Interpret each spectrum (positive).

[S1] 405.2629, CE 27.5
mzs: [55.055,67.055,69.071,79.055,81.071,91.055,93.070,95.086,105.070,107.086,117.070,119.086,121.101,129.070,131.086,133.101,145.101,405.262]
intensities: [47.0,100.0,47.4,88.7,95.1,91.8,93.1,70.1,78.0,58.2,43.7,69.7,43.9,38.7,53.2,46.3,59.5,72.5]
The ion is C24H37O5+. Estimated probability 0.99.
Fragment ions: 405.262 C24H37O5+ (precursor); 145.101 C11H13+; 133.101 C10H13+; 131.086 C10H11+; 129.070 C10H9+; 121.101 C9H13+; 119.086 C9H11+; 117.070 C9H9+; 107.086 C8H11+; 105.070 C8H9+; 95.086 C7H11+; 93.070 C7H9+; 91.055 C7H7+; 81.071 C6H9+; 79.055 C6H7+; 69.071 C5H9+; 67.055 C5H7+; 55.055 C4H7+

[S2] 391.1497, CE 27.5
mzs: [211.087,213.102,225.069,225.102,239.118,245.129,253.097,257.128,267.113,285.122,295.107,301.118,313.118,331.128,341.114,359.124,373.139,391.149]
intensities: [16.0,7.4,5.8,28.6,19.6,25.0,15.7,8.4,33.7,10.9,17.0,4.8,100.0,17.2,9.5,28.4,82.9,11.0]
Ion C19H23N2O7+, likely [M+H]+ of C19H22N2O7; structure open. Estimated probability 0.83.
Fragment ions: 391.149 C19H23N2O7+ (precursor); 373.139 C19H21N2O6+ (loss of H2O); 359.124 C18H19N2O6+ (loss of CH4O); 341.114 C18H17N2O5+ (loss of CH6O2); 331.128 C17H19N2O5+ (loss of C2H4O2); 313.118 C17H17N2O4+ (loss of C2H6O3); 301.118 C16H17N2O4+ (loss of C3H6O3); 295.107 C17H15N2O3+ (loss of C2H8O4); 267.113 C16H15N2O2+ (loss of C3H8O5); 257.128 C15H17N2O2+ (loss of C4H6O5); 253.097 C15H13N2O2+ (loss of C4H10O5); 245.129 C14H17N2O2+ (loss of C5H6O5); 239.118 C15H15N2O+ (loss of C4H8O6); 225.102 C14H13N2O+ (loss of C5H10O6); 213.102 C13H13N2O+ (loss of C6H10O6); 211.087 C13H11N2O+ (loss of C6H12O6)
Ranked candidates for C19H22N2O7 [M+H]+: 16% Cc1c(C=O)[nH]c(Cc2[nH]c(C(=O)O)c(C)c2CCC(=O)O)c1CCC(=O)O; 84% other

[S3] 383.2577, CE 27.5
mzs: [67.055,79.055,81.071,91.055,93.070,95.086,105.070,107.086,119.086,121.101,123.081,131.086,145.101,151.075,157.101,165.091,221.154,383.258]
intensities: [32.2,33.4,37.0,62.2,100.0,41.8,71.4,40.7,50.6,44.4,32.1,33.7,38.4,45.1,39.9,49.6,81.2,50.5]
Ion C25H35O3+, likely [M+H]+ of C25H34O3; structure open. Likely class: Prenol lipids. Estimated probability 0.74.
Fragment ions: 383.258 C25H35O3+ (precursor); 221.154 C14H21O2+ (loss of C11H14O); 165.091 C10H13O2+; 157.101 C12H13+; 151.075 C9H11O2+; 145.101 C11H13+; 131.086 C10H11+; 123.081 C8H11O+; 121.101 C9H13+; 119.086 C9H11+; 107.086 C8H11+; 105.070 C8H9+; 95.086 C7H11+; 93.070 C7H9+; 91.055 C7H7+; 81.071 C6H9+; 79.055 C6H7+; 67.055 C5H7+
Ranked candidates for C25H34O3 [M+H]+: 25% 5,6-epoxy-3-hydroxy-5,6-dihydro-12'-apo-beta-caroten-12'-al, CC(C=O)=CC=CC=C(C)C=CC=C(C)C=CC12OC1(C)CC(O)CC2(C)C; 4% CC(C=O)=CC=CC=C(C)C=CC=C(C)C=C=C1C(C)(C)CC(O)CC1(C)O; 3% CC(C=CC=C(C)C=CC1=C(C)C(=O)C(O)CC1(C)C)=CC=CC=C(C)CO (in silico); 68% other

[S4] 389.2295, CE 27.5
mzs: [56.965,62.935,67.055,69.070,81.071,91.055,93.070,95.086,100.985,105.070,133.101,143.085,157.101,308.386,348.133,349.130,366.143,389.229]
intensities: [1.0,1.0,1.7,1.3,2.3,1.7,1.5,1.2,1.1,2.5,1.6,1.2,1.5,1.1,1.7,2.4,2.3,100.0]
Ion C21H34NaO5+, likely [M+Na]+ of C21H34O5; structure open. Likely class: Steroids and steroid derivatives. Estimated probability 0.96.
Fragment ions: 389.229 C21H34NaO5+ (precursor); 157.101 C12H13+; 143.085 C11H11+; 133.101 C10H13+; 105.070 C8H9+; 100.985 CH2NaO4+; 95.086 C7H11+; 93.070 C7H9+; 91.055 C7H7+; 81.071 C6H9+; 69.070 C5H9+; 67.055 C5H7+
Ranked candidates for C21H34O5 [M+Na]+: 33% CC12CCC(O)CC1CCC1C2C(O)CC2(C)C1CCC2(O)C(=O)CO; 67% other

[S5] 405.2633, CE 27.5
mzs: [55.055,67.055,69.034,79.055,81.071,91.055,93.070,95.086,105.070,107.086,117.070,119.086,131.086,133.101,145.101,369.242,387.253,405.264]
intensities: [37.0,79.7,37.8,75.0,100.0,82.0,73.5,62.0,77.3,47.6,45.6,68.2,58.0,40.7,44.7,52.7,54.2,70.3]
The ion is C24H37O5+. Estimated probability 0.99.
Fragment ions: 405.264 C24H37O5+ (precursor); 387.253 C24H35O4+ (loss of H2O); 369.242 C24H33O3+ (loss of 2 H2O); 145.101 C11H13+; 133.101 C10H13+; 131.086 C10H11+; 119.086 C9H11+; 117.070 C9H9+; 107.086 C8H11+; 105.070 C8H9+; 95.086 C7H11+; 93.070 C7H9+; 91.055 C7H7+; 81.071 C6H9+; 79.055 C6H7+; 69.034 C4H5O+; 67.055 C5H7+; 55.055 C4H7+

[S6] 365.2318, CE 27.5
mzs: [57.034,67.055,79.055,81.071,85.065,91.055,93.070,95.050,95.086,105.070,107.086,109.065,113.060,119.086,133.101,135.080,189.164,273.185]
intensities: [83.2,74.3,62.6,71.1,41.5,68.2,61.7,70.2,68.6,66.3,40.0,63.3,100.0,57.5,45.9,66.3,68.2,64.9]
The ion is C21H33O5+. Estimated probability 0.99.
Fragment ions: 273.185 C18H25O2+ (loss of C3H8O3); 189.164 C14H21+ (loss of C7H12O5); 135.080 C9H11O+; 133.101 C10H13+; 119.086 C9H11+; 113.060 C6H9O2+; 109.065 C7H9O+; 107.086 C8H11+; 105.070 C8H9+; 95.086 C7H11+; 95.050 C6H7O+; 93.070 C7H9+; 91.055 C7H7+; 85.065 C5H9O+; 81.071 C6H9+; 79.055 C6H7+; 67.055 C5H7+; 57.034 C3H5O+

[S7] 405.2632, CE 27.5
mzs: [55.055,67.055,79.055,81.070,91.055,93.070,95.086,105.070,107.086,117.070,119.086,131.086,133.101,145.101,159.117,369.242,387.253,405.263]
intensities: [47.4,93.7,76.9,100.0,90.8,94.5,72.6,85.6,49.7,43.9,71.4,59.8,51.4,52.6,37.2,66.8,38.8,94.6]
The ion is C24H37O5+. Estimated probability 0.99.
Fragment ions: 405.263 C24H37O5+ (precursor); 387.253 C24H35O4+ (loss of H2O); 369.242 C24H33O3+ (loss of 2 H2O); 159.117 C12H15+; 145.101 C11H13+; 133.101 C10H13+; 131.086 C10H11+; 119.086 C9H11+; 117.070 C9H9+; 107.086 C8H11+; 105.070 C8H9+; 95.086 C7H11+; 93.070 C7H9+; 91.055 C7H7+; 81.070 C6H9+; 79.055 C6H7+; 67.055 C5H7+; 55.055 C4H7+

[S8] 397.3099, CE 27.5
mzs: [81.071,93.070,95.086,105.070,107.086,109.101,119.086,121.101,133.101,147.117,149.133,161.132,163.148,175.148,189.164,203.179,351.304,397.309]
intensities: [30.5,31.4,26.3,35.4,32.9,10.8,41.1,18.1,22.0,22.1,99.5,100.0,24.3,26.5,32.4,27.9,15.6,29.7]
The ion is C27H41O2+. Likely class: Steroids and steroid derivatives. Estimated probability 1.00.
Fragment ions: 397.309 C27H41O2+ (precursor); 351.304 C26H39+ (loss of CH2O2); 203.179 C15H23+ (loss of C12H18O2); 189.164 C14H21+; 175.148 C13H19+; 163.148 C12H19+; 161.132 C12H17+; 149.133 C11H17+; 147.117 C11H15+; 133.101 C10H13+; 121.101 C9H13+; 119.086 C9H11+; 109.101 C8H13+; 107.086 C8H11+; 105.070 C8H9+; 95.086 C7H11+; 93.070 C7H9+; 81.071 C6H9+

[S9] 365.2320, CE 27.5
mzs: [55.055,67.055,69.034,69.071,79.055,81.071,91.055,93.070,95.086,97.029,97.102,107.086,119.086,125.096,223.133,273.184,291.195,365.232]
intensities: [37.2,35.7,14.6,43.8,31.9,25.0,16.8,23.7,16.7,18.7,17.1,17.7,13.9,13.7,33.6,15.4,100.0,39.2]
The ion is C21H33O5+. Estimated probability 0.99.
Fragment ions: 365.232 C21H33O5+ (precursor); 291.195 C18H27O3+ (loss of C3H6O2); 273.184 C18H25O2+ (loss of C3H8O3); 223.133 C13H19O3+ (loss of C8H14O2); 125.096 C8H13O+; 119.086 C9H11+; 107.086 C8H11+; 97.102 C7H13+; 97.029 C5H5O2+; 95.086 C7H11+; 93.070 C7H9+; 91.055 C7H7+; 81.071 C6H9+; 79.055 C6H7+; 69.071 C5H9+; 69.034 C4H5O+; 67.055 C5H7+; 55.055 C4H7+

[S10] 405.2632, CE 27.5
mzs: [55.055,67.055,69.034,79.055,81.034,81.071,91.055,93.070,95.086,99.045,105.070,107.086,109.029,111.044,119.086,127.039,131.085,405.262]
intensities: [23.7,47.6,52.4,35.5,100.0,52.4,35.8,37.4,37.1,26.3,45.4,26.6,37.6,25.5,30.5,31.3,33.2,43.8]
The ion is C24H37O5+. Estimated probability 1.00.
Fragment ions: 405.262 C24H37O5+ (precursor); 131.085 C10H11+; 127.039 C6H7O3+; 119.086 C9H11+; 111.044 C6H7O2+; 109.029 C6H5O2+; 107.086 C8H11+; 105.070 C8H9+; 99.045 C5H7O2+; 95.086 C7H11+; 93.070 C7H9+; 91.055 C7H7+; 81.071 C6H9+; 81.034 C5H5O+; 79.055 C6H7+; 69.034 C4H5O+; 67.055 C5H7+; 55.055 C4H7+

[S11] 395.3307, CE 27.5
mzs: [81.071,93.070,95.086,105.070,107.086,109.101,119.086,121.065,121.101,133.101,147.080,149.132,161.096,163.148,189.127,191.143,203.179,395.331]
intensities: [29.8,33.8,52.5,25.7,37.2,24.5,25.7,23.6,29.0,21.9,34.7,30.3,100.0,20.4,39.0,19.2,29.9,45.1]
Best ion formula, uncertain: C28H43O+. Estimated probability 0.78.
Fragment ions: 395.331 C28H43O+ (precursor); 203.179 C15H23+ (loss of C13H20O); 191.143 C13H19O+; 189.127 C13H17O+; 163.148 C12H19+; 161.096 C11H13O+; 149.132 C11H17+; 147.080 C10H11O+; 133.101 C10H13+; 121.101 C9H13+; 121.065 C8H9O+; 119.086 C9H11+; 109.101 C8H13+; 107.086 C8H11+; 105.070 C8H9+; 95.086 C7H11+; 93.070 C7H9+; 81.071 C6H9+

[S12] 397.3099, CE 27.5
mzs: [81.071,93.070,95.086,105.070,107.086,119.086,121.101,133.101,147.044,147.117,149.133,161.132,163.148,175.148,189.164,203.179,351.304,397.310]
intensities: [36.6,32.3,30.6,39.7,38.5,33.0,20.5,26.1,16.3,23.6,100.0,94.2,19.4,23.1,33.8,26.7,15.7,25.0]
The ion is C27H41O2+. Likely class: Steroids and steroid derivatives. Estimated probability 1.00.
Fragment ions: 397.310 C27H41O2+ (precursor); 351.304 C26H39+ (loss of CH2O2); 203.179 C15H23+ (loss of C12H18O2); 189.164 C14H21+; 175.148 C13H19+; 163.148 C12H19+; 161.132 C12H17+; 149.133 C11H17+; 147.117 C11H15+; 147.044 C9H7O2+; 133.101 C10H13+; 121.101 C9H13+; 119.086 C9H11+; 107.086 C8H11+; 105.070 C8H9+; 95.086 C7H11+; 93.070 C7H9+; 81.071 C6H9+

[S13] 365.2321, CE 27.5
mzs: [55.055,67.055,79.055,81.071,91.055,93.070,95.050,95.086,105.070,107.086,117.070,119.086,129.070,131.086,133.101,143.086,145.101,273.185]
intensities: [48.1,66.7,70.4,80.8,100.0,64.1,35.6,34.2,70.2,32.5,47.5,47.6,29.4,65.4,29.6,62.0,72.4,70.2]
The ion is C21H33O5+. Estimated probability 1.00.
Fragment ions: 273.185 C18H25O2+ (loss of C3H8O3); 145.101 C11H13+; 143.086 C11H11+; 133.101 C10H13+; 131.086 C10H11+; 129.070 C10H9+; 119.086 C9H11+; 117.070 C9H9+; 107.086 C8H11+; 105.070 C8H9+; 95.086 C7H11+; 95.050 C6H7O+; 93.070 C7H9+; 91.055 C7H7+; 81.071 C6H9+; 79.055 C6H7+; 67.055 C5H7+; 55.055 C4H7+

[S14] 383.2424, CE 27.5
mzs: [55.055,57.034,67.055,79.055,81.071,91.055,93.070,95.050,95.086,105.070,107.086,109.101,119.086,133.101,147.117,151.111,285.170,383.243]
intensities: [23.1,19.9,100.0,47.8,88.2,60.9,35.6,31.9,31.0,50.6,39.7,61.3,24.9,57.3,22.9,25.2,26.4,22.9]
The ion is C21H35O6+. Estimated probability 1.00.
Fragment ions: 383.243 C21H35O6+ (precursor); 285.170 C15H25O5+ (loss of C6H10O); 151.111 C10H15O+; 147.117 C11H15+; 133.101 C10H13+; 119.086 C9H11+; 109.101 C8H13+; 107.086 C8H11+; 105.070 C8H9+; 95.086 C7H11+; 95.050 C6H7O+; 93.070 C7H9+; 91.055 C7H7+; 81.071 C6H9+; 79.055 C6H7+; 67.055 C5H7+; 57.034 C3H5O+; 55.055 C4H7+

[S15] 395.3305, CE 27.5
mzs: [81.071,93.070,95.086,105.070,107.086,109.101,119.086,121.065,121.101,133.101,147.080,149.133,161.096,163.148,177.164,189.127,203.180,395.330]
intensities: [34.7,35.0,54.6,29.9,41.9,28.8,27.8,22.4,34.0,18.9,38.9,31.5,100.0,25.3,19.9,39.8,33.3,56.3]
Best ion formula, uncertain: C28H43O+. Estimated probability 0.78.
Fragment ions: 395.330 C28H43O+ (precursor); 203.180 C15H23+ (loss of C13H20O); 189.127 C13H17O+; 177.164 C13H21+; 163.148 C12H19+; 161.096 C11H13O+; 149.133 C11H17+; 147.080 C10H11O+; 133.101 C10H13+; 121.101 C9H13+; 121.065 C8H9O+; 119.086 C9H11+; 109.101 C8H13+; 107.086 C8H11+; 105.070 C8H9+; 95.086 C7H11+; 93.070 C7H9+; 81.071 C6H9+

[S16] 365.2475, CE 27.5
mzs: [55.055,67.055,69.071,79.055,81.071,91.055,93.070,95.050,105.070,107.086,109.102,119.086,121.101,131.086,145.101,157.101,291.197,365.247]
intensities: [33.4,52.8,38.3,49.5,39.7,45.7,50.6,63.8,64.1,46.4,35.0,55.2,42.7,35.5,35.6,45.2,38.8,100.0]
The ion is C25H33O2+. Estimated probability 1.00.
Fragment ions: 365.247 C25H33O2+ (precursor); 157.101 C12H13+; 145.101 C11H13+; 131.086 C10H11+; 121.101 C9H13+; 119.086 C9H11+; 109.102 C8H13+; 107.086 C8H11+; 105.070 C8H9+; 95.050 C6H7O+; 93.070 C7H9+; 91.055 C7H7+; 81.071 C6H9+; 79.055 C6H7+; 69.071 C5H9+; 67.055 C5H7+; 55.055 C4H7+

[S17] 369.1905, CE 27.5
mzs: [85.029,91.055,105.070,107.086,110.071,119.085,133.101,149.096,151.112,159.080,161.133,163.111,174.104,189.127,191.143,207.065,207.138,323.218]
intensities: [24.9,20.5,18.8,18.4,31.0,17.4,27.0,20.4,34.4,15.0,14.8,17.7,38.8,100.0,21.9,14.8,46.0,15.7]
The ion is C19H29O7+. Estimated probability 0.99.
Fragment ions: 207.138 C13H19O2+ (loss of C6H10O5); 207.065 C11H11O4+ (loss of C8H18O3); 191.143 C13H19O+ (loss of C6H10O6); 189.127 C13H17O+ (loss of C6H12O6); 174.104 C12H14O+•; 163.111 C11H15O+; 161.133 C12H17+; 159.080 C11H11O+; 151.112 C10H15O+; 149.096 C10H13O+; 133.101 C10H13+; 119.085 C9H11+; 107.086 C8H11+; 105.070 C8H9+; 91.055 C7H7+; 85.029 C4H5O2+

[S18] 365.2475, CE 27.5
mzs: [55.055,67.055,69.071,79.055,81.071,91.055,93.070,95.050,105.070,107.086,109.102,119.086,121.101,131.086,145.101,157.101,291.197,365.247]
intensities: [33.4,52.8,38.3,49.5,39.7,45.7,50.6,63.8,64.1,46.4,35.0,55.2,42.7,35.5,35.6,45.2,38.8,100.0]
The ion is C25H33O2+. Estimated probability 1.00.
Fragment ions: 365.247 C25H33O2+ (precursor); 157.101 C12H13+; 145.101 C11H13+; 131.086 C10H11+; 121.101 C9H13+; 119.086 C9H11+; 109.102 C8H13+; 107.086 C8H11+; 105.070 C8H9+; 95.050 C6H7O+; 93.070 C7H9+; 91.055 C7H7+; 81.071 C6H9+; 79.055 C6H7+; 69.071 C5H9+; 67.055 C5H7+; 55.055 C4H7+

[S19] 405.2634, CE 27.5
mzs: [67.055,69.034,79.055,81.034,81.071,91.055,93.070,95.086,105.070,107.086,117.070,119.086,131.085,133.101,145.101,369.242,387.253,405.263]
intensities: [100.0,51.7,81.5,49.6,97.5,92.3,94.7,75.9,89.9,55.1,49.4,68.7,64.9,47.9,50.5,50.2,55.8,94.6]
The ion is C24H37O5+. Estimated probability 0.99.
Fragment ions: 405.263 C24H37O5+ (precursor); 387.253 C24H35O4+ (loss of H2O); 369.242 C24H33O3+ (loss of 2 H2O); 145.101 C11H13+; 133.101 C10H13+; 131.085 C10H11+; 119.086 C9H11+; 117.070 C9H9+; 107.086 C8H11+; 105.070 C8H9+; 95.086 C7H11+; 93.070 C7H9+; 91.055 C7H7+; 81.071 C6H9+; 81.034 C5H5O+; 79.055 C6H7+; 69.034 C4H5O+; 67.055 C5H7+

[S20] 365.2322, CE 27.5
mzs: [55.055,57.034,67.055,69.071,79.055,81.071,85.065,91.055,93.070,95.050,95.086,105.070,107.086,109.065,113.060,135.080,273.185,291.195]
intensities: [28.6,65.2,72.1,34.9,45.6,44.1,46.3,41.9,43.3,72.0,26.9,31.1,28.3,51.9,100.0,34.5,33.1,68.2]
The ion is C21H33O5+. Estimated probability 0.99.
Fragment ions: 291.195 C18H27O3+ (loss of C3H6O2); 273.185 C18H25O2+ (loss of C3H8O3); 135.080 C9H11O+; 113.060 C6H9O2+; 109.065 C7H9O+; 107.086 C8H11+; 105.070 C8H9+; 95.086 C7H11+; 95.050 C6H7O+; 93.070 C7H9+; 91.055 C7H7+; 85.065 C5H9O+; 81.071 C6H9+; 79.055 C6H7+; 69.071 C5H9+; 67.055 C5H7+; 57.034 C3H5O+; 55.055 C4H7+

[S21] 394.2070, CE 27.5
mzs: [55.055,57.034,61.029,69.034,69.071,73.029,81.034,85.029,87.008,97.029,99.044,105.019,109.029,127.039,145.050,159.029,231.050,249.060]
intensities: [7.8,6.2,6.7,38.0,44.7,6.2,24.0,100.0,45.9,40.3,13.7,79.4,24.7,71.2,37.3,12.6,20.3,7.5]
Ion C17H32NO9+, likely [M+NH4]+ of C17H28O9; structure open. Estimated probability 0.99.
Fragment ions: 249.060 C9H13O8+ (loss of C8H19NO); 159.029 C6H7O5+; 145.050 C6H9O4+; 127.039 C6H7O3+; 109.029 C6H5O2+; 105.019 C3H5O4+; 99.044 C5H7O2+; 97.029 C5H5O2+; 87.008 C3H3O3+; 85.029 C4H5O2+; 81.034 C5H5O+; 73.029 C3H5O2+; 69.071 C5H9+; 69.034 C4H5O+; 61.029 C2H5O2+; 57.034 C3H5O+; 55.055 C4H7+
Ranked candidates for C17H28O9 [M+NH4]+: 14% C=CCCCCCCOC1OC(COC(=O)CC(=O)O)C(O)C(O)C1O (in silico); 86% other

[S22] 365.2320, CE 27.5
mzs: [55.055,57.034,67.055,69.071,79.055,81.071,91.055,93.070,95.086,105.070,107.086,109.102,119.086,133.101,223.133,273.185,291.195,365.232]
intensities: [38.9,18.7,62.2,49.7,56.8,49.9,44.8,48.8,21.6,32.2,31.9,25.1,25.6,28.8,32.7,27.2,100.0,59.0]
The ion is C21H33O5+. Estimated probability 0.99.
Fragment ions: 365.232 C21H33O5+ (precursor); 291.195 C18H27O3+ (loss of C3H6O2); 273.185 C18H25O2+ (loss of C3H8O3); 223.133 C13H19O3+ (loss of C8H14O2); 133.101 C10H13+; 119.086 C9H11+; 109.102 C8H13+; 107.086 C8H11+; 105.070 C8H9+; 95.086 C7H11+; 93.070 C7H9+; 91.055 C7H7+; 81.071 C6H9+; 79.055 C6H7+; 69.071 C5H9+; 67.055 C5H7+; 57.034 C3H5O+; 55.055 C4H7+

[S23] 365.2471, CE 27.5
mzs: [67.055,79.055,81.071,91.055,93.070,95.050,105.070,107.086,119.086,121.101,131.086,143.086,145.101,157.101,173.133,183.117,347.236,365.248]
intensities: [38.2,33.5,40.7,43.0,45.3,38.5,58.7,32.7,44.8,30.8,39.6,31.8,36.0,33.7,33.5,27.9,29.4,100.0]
The ion is C25H33O2+. Estimated probability 1.00.
Fragment ions: 365.248 C25H33O2+ (precursor); 347.236 C25H31O+ (loss of H2O); 183.117 C14H15+ (loss of C11H18O2); 173.133 C13H17+ (loss of C12H16O2); 157.101 C12H13+; 145.101 C11H13+; 143.086 C11H11+; 131.086 C10H11+; 121.101 C9H13+; 119.086 C9H11+; 107.086 C8H11+; 105.070 C8H9+; 95.050 C6H7O+; 93.070 C7H9+; 91.055 C7H7+; 81.071 C6H9+; 79.055 C6H7+; 67.055 C5H7+

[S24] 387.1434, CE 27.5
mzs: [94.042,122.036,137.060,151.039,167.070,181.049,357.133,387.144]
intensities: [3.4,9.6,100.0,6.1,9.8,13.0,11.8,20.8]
The ion is C21H23O7+. Estimated probability 1.00.
Fragment ions: 387.144 C21H23O7+ (precursor); 357.133 C20H21O6+ (loss of CH2O); 181.049 C9H9O4+; 167.070 C9H11O3+; 151.039 C8H7O3+; 137.060 C8H9O2+

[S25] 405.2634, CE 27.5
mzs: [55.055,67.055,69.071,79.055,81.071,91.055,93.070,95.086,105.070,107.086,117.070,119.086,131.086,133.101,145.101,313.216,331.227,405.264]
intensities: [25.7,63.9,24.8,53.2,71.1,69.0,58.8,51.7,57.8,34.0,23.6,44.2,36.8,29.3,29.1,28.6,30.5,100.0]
The ion is C24H37O5+. Estimated probability 0.99.
Fragment ions: 405.264 C24H37O5+ (precursor); 331.227 C21H31O3+ (loss of C3H6O2); 313.216 C21H29O2+ (loss of C3H8O3); 145.101 C11H13+; 133.101 C10H13+; 131.086 C10H11+; 119.086 C9H11+; 117.070 C9H9+; 107.086 C8H11+; 105.070 C8H9+; 95.086 C7H11+; 93.070 C7H9+; 91.055 C7H7+; 81.071 C6H9+; 79.055 C6H7+; 69.071 C5H9+; 67.055 C5H7+; 55.055 C4H7+

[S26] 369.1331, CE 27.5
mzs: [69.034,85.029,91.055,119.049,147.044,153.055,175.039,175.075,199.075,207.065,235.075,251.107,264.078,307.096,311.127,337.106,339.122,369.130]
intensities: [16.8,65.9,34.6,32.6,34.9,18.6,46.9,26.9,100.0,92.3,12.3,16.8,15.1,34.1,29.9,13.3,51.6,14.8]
The ion is C21H21O6+. Estimated probability 0.98.
Fragment ions: 369.130 C21H21O6+ (precursor); 339.122 C20H19O5+ (loss of CH2O); 337.106 C20H17O5+ (loss of CH4O); 311.127 C19H19O4+ (loss of C2H2O2); 307.096 C19H15O4+ (loss of C2H6O2); 264.078 C17H12O3+•; 251.107 C17H15O2+ (loss of C4H6O4); 235.075 C16H11O2+ (loss of C5H10O4); 207.065 C11H11O4+ (loss of C10H10O2); 199.075 C13H11O2+ (loss of C8H10O4); 175.075 C11H11O2+ (loss of C10H10O4); 175.039 C10H7O3+ (loss of C11H14O3); 153.055 C8H9O3+; 147.044 C9H7O2+; 119.049 C8H7O+; 91.055 C7H7+; 85.029 C4H5O2+; 69.034 C4H5O+

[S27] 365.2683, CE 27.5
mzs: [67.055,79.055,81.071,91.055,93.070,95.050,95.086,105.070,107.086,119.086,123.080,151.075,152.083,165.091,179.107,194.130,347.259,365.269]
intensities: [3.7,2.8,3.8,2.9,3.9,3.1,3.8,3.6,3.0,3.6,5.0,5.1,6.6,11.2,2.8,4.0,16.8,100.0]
The ion is C22H37O4+. Estimated probability 1.00.
Fragment ions: 365.269 C22H37O4+ (precursor); 347.259 C22H35O3+ (loss of H2O); 194.130 C12H18O2+•; 179.107 C11H15O2+ (loss of C11H22O2); 165.091 C10H13O2+; 152.083 C9H12O2+•; 151.075 C9H11O2+; 123.080 C8H11O+; 119.086 C9H11+; 107.086 C8H11+; 105.070 C8H9+; 95.086 C7H11+; 95.050 C6H7O+; 93.070 C7H9+; 91.055 C7H7+; 81.071 C6H9+; 79.055 C6H7+; 67.055 C5H7+

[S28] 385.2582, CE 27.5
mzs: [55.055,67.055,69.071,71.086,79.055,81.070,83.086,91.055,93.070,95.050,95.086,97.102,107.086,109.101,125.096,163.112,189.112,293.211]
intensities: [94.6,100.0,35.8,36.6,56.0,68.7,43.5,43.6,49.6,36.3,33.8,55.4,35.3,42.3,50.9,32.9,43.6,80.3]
The ion is C21H37O6+. Estimated probability 1.00.
Fragment ions: 293.211 C18H29O3+ (loss of C3H8O3); 189.112 C9H17O4+ (loss of C12H20O2); 163.112 C11H15O+; 125.096 C8H13O+; 109.101 C8H13+; 107.086 C8H11+; 97.102 C7H13+; 95.086 C7H11+; 95.050 C6H7O+; 93.070 C7H9+; 91.055 C7H7+; 83.086 C6H11+; 81.070 C6H9+; 79.055 C6H7+; 71.086 C5H11+; 69.071 C5H9+; 67.055 C5H7+; 55.055 C4H7+

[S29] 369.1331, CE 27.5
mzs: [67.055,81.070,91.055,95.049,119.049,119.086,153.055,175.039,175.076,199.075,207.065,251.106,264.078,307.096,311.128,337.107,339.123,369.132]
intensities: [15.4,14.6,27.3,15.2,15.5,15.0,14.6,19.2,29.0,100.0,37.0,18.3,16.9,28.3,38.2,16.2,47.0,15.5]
The ion is C21H21O6+. Estimated probability 0.98.
Fragment ions: 369.132 C21H21O6+ (precursor); 339.123 C20H19O5+ (loss of CH2O); 337.107 C20H17O5+ (loss of CH4O); 311.128 C19H19O4+ (loss of C2H2O2); 307.096 C19H15O4+ (loss of C2H6O2); 264.078 C17H12O3+•; 251.106 C17H15O2+ (loss of C4H6O4); 207.065 C11H11O4+ (loss of C10H10O2); 199.075 C13H11O2+ (loss of C8H10O4); 175.076 C11H11O2+ (loss of C10H10O4); 175.039 C10H7O3+ (loss of C11H14O3); 153.055 C8H9O3+; 119.086 C9H11+; 119.049 C8H7O+; 95.049 C6H7O+; 91.055 C7H7+; 81.070 C6H9+; 67.055 C5H7+

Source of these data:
Organism listed for the study: Sesbania cannabina
MS platform: Q Exactive
Project: Reference metabolome of Sesbania cannabina, several tissues, redundant spectra removed
